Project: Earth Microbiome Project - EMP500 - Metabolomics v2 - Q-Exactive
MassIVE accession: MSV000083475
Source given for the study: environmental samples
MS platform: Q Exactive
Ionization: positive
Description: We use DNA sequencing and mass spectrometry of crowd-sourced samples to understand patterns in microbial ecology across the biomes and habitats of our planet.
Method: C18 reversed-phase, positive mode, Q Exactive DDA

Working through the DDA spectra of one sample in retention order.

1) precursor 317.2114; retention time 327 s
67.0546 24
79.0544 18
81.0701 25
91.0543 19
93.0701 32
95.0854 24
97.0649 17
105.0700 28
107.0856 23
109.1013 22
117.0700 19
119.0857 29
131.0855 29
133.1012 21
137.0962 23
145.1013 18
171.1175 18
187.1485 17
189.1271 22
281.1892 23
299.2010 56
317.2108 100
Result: Ion formula C20H29O3+; adduct and structure open. Confidence 1.00.

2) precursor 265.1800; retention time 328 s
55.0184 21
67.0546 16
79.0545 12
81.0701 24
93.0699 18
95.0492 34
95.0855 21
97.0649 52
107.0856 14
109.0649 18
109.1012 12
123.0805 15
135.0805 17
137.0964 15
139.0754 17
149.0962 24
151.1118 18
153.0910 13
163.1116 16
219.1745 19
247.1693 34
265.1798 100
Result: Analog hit: FA 18:3;O2 | [M+H-H2O]+ | delta -28.0313 | -C2H4. 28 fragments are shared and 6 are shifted. Ion formula C16H25O3+. The scaffold is a hypothesis.

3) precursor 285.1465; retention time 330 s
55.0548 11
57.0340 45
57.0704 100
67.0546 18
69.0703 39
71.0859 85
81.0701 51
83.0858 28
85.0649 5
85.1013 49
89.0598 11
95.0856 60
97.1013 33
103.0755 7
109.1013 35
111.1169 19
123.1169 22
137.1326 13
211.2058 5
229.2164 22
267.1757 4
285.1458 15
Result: Ion formula C16H22NaO3+; adduct and structure open. This ion alone may not settle the call. Confidence 0.91.
